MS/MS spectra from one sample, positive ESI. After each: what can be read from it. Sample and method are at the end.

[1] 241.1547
strong (>30%): 85.065 [C5H9O+] 96.081 [C6H10N+] 223.144 [C12H19N2O2+] 241.157 [precursor]
medium (5-30%): 97.065 [C6H9O+] 110.060 [C6H8NO+] 111.044 [C6H7O2+] 113.108 [C6H13N2+] 124.076 [C7H10NO+] 135.081 [C9H11O+] 195.080 195.115 196.095 223.108
-> The ion is C12H21N2O3+. Confidence 0.99. Elutes at 1.4 min.

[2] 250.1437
strong (>30%): 250.144 [precursor]
medium (5-30%): 124.076 [C7H10NO+] 232.094 232.134 [C14H18NO2+]
weak (<5%): 126.055 [C6H8NO2+] 160.112 [C11H14N+] 162.091 [C10H12NO+] 176.107 [C11H14NO+] 190.086 [C11H12NO2+] 190.123 [C12H16NO+] 204.102 [C12H14NO2+] 204.138 [C13H18NO+] 206.117 232.059
-> The ion is C14H20NO3+. Confidence 0.98. Elutes at 1.4 min.

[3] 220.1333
strong (>30%): 220.133 [precursor]
medium (5-30%): 84.045 [C4H6NO+] 126.055 [C6H8NO2+]
weak (<5%): 72.045 [C3H6NO+] 90.055 [C3H8NO2+] 160.113 [C11H14N+] 170.081 174.090 174.128 [C12H16N+] 176.107 [C11H14NO+] 188.092 192.102 [C11H14NO2+] 202.086 202.123 [C13H16NO+]
-> The ion is C13H18NO2+. Confidence 0.97. Elutes at 1.4 min.

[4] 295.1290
strong (>30%): 277.118 [C14H17N2O4+] 295.129 [precursor]
medium (5-30%): 136.075 [C8H10NO+] 163.076 [C10H11O2+] 167.079 203.070 [C12H11O3+] 217.098 [C12H13N2O2+] 231.113 [C13H15N2O2+] 232.097 [C13H14NO3+] 233.129 [C13H17N2O2+] 249.085 249.122 259.108 [C14H15N2O3+] 277.081
-> The ion is C14H19N2O5+. Confidence 0.97. Elutes at 1.4 min.
Possible structures for C14H18N2O5 [M+H]+ (probability): NC(=O)CCC(NC(Cc1ccccc1)C(=O)O)C(=O)O, p=0.27 | Aspartame, COC(=O)C(Cc1ccccc1)NC(=O)C(N)CC(=O)O, p=0.05 | not listed, p=0.68

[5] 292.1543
strong (>30%): 292.155 [precursor]
medium (5-30%): 274.144 [C16H20NO3+]
weak (<5%): 74.097 [C4H12N+] 84.081 [C5H10N+] 96.081 [C6H10N+] 228.139 [C15H18NO+] 246.077 246.113 [C14H16NO3+] 246.149 [C15H20NO2+] 247.108 260.128 [C15H18NO3+] 274.111 275.103 275.139
-> The ion is C16H22NO4+. Confidence 0.96. Elutes at 1.4 min.

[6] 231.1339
strong (>30%): 114.092 [C6H12NO+]
medium (5-30%): 69.071 100.040 [C4H6NO2+] 168.102 [C9H14NO2+] 213.123 214.106
weak (<5%): 71.086 72.081 [C4H10N+] 86.061 96.082 97.065 [C6H9O+] 101.024 [C4H5O3+] 131.118 196.097 [C10H14NO3+]
-> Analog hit: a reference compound | NCCCCNC(=O)CCC(=O)O | [M+H]+ | delta +42.0106 | +C2H2O. So [M+H]+ of C10H18N2O4. Treat the relationship as a lead only. Elutes at 1.5 min.

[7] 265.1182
strong (>30%): 247.108 [C13H15N2O3+] 265.119 [precursor]
medium (5-30%): 119.086 [C9H11+] 202.086 [C12H12NO2+] 219.114 [C12H15N2O2+] 220.097 [C12H14NO3+] 221.128 [C12H17N2O2+] 229.097 [C13H13N2O2+] 233.094 237.125 [C12H17N2O3+] 247.075 247.144 248.092 [C13H14NO4+]
weak (<5%): 145.065 [C10H9O+]
-> The ion is C13H17N2O4+. Confidence 0.99. Elutes at 1.6 min.

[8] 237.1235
strong (>30%): 205.097 [C11H13N2O2+] 219.113 [C12H15N2O2+] 237.123 [precursor]
medium (5-30%): 115.964 133.975 136.076 [C8H10NO+] 154.086 177.103 [C10H13N2O+] 191.120 193.097 [C10H13N2O2+] 219.075 219.149 220.095
weak (<5%): 163.074
-> The ion is C12H17N2O3+. Confidence 0.96. Elutes at 1.6 min.

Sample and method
Source given for the study: environmental samples
Instrument: Q Exactive
Study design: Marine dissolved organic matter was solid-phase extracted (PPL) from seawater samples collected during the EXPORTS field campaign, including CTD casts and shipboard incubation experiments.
Setting: shipboard incubation experiment
Method: LC-MS/MS positive mode, Q Exactive
Material: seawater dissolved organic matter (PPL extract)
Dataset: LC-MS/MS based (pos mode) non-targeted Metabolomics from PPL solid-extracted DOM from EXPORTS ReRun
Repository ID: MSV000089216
